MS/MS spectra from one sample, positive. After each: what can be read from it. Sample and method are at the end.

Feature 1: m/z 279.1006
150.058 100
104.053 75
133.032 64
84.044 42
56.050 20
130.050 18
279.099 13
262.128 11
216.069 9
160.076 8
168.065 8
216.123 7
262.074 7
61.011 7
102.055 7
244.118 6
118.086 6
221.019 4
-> Neutral formula C10H18N2O5S ([M+H]+); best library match gamma-Glutamylmethionine, SMILES CSCCC(NC(=O)CCC(N)C(=O)O)C(=O)O. Stereochemistry is not determined. tR 0.5 min.
Peak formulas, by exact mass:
279.099: precursor
262.074: C10H16NO5S+ loss of NH3
216.069: C9H14NO3S+ loss of CH5NO2
168.065: C8H10NO3+ loss of C2H9NO2S
150.058: C5H12NO2S+ loss of C5H7NO3
133.032: C5H9O2S+ loss of C5H10N2O3
130.050: C5H8NO3+ loss of C5H11NO2S
104.053: C4H10NS+ loss of C6H9NO5
102.055: C4H8NO2+ loss of C6H11NO3S
84.044: C4H6NO+ loss of C6H13NO4S
61.011: C2H5S+
56.050: C3H6N+

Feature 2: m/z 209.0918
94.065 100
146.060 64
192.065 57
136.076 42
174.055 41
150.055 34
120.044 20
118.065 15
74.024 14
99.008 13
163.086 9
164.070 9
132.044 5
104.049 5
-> Putatively Kynurenine (C10H12N2O3, [M+H]+): Nc1ccccc1C(=O)CC(N)C(=O)O. tR 0.5 min.
Peak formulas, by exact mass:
192.065: C10H10NO3+ loss of NH3
174.055: C10H8NO2+ loss of H2O + NH3
164.070: C9H10NO2+ loss of CH3NO
163.086: C9H11N2O+ loss of CH2O2
150.055: C8H8NO2+ loss of C2H5NO
146.060: C9H8NO+ loss of CH5NO2
136.076: C8H10NO+ loss of C2H3NO2
132.044: C8H6NO+ loss of C2H7NO2
120.044: C7H6NO+ loss of C3H7NO2
118.065: C8H8N+ loss of C2H5NO3
104.049: C7H6N+ loss of C3H7NO3
99.008: C4H3O3+ loss of C6H10N2
94.065: C6H8N+ loss of C4H5NO3
74.024: C2H4NO2+ loss of C8H9NO

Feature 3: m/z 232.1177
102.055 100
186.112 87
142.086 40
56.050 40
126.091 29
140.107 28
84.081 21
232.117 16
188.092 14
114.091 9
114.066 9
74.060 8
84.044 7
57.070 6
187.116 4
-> C10H18NO5+; most likely C10H17NO5 as [M+H]+. No structure assigned. Class: Carboxylic acids and derivatives. tR 0.5 min.
Peak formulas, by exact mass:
232.117: precursor
188.092: C8H14NO4+ loss of C2H4O
186.112: C9H16NO3+ loss of CH2O2
142.086: C7H12NO2+ loss of C3H6O3
140.107: C8H14NO+ loss of C2H4O4
126.091: C7H12NO+ loss of C3H6O4
114.091: C6H12NO+ loss of C4H6O4
102.055: C4H8NO2+ loss of C6H10O3
84.081: C5H10N+ loss of C5H8O5
84.044: C4H6NO+ loss of C6H12O4
74.060: C3H8NO+ loss of C7H10O4
57.070: C4H9+ loss of C6H9NO5
56.050: C3H6N+ loss of C7H12O5

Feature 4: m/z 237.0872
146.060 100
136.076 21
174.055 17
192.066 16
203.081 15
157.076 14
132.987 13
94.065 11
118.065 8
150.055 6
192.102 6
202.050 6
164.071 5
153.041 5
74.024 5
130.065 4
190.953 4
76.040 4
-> Formula C11H12N2O4, ion [M+H]+. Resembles Formylkynurenine (C(C(=O)c1ccccc1NC=O)C(N)C(=O)O) but not peak for peak; possibly an isomer. tR 0.5 min.
Peak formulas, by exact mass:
202.050: C11H8NO3+ loss of H2O + NH3
192.066: C10H10NO3+ loss of CH3NO
174.055: C10H8NO2+ loss of CH5NO2
164.071: C9H10NO2+ loss of C2H3NO2
150.055: C8H8NO2+ loss of C3H5NO2
146.060: C9H8NO+ loss of C2H5NO3
136.076: C8H10NO+ loss of C3H3NO3
130.065: C9H8N+ loss of C2H5NO4
118.065: C8H8N+ loss of C3H5NO4
94.065: C6H8N+ loss of C5H5NO4
74.024: C2H4NO2+ loss of C9H9NO2

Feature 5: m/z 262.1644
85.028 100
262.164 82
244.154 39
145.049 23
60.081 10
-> Level 3: CAR 5:0;O | C12H23NO5 | [M+H]+. The places of the oxygens and of any double bond are not determined. tR 0.4 min.
Peak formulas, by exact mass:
262.164: precursor
244.154: C12H22NO4+ loss of H2O
145.049: C6H9O4+ loss of C6H15NO
85.028: C4H5O2+ loss of C8H19NO3
60.081: C3H10N+

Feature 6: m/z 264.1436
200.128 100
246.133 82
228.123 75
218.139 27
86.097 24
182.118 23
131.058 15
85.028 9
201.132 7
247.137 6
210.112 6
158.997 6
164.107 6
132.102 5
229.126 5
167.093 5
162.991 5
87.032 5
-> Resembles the [M+H]+ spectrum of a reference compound (CC(C)CC(NC(C=O)C(O)C(O)C(O)CO)C(=O)O, m/z 294.1547); the precursor differs by -CH2O. So [M+H]+ of C11H21NO6. The formula is firmer than the structure. tR 0.4 min.
Peak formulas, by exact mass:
246.133: C11H20NO5+ loss of H2O
228.123: C11H18NO4+ loss of 2 H2O
218.139: C10H20NO4+ loss of CH2O2
210.112: C11H16NO3+ loss of 3 H2O
200.128: C10H18NO3+ loss of CH2O2 + H2O
182.118: C10H16NO2+ loss of CH6O4
164.107: C10H14NO+ loss of CH8O5
132.102: C6H14NO2+ loss of C5H8O4
86.097: C5H12N+ loss of C6H10O6
85.028: C4H5O2+ loss of C7H17NO4

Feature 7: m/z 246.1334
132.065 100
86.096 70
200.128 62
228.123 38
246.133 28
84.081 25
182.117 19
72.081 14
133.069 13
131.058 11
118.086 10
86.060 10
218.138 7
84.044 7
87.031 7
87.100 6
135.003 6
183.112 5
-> The ion is C11H20NO5+. tR 0.4 min.
Peak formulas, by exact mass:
246.133: precursor
228.123: C11H18NO4+ loss of H2O
218.138: C10H20NO4+ loss of CO
200.128: C10H18NO3+ loss of CH2O2
182.117: C10H16NO2+ loss of CH2O2 + H2O
132.065: C5H10NO3+ loss of C6H10O2
118.086: C5H12NO2+ loss of C6H8O3
86.096: C5H12N+ loss of C6H8O5
86.060: C4H8NO+ loss of C7H12O4
84.081: C5H10N+ loss of C6H10O5
84.044: C4H6NO+ loss of C7H14O4
72.081: C4H10N+ loss of C7H10O5

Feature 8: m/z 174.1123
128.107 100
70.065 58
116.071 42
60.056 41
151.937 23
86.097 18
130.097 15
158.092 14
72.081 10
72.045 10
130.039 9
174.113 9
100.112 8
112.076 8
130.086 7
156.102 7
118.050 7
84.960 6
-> The ion is C8H16NO3+. tR 0.5 min.
Peak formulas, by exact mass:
174.113: precursor
156.102: C8H14NO2+ loss of H2O
130.086: C6H12NO2+ loss of C2H4O
128.107: C7H14NO+ loss of CH2O2
118.050: C4H8NO3+ loss of C4H8
116.071: C5H10NO2+ loss of C3H6O
112.076: C6H10NO+ loss of C2H6O2
100.112: C6H14N+ loss of C2H2O3
86.097: C5H12N+ loss of C3H4O3
72.081: C4H10N+ loss of C4H6O3
72.045: C3H6NO+ loss of C5H10O2
70.065: C4H8N+ loss of C4H8O3
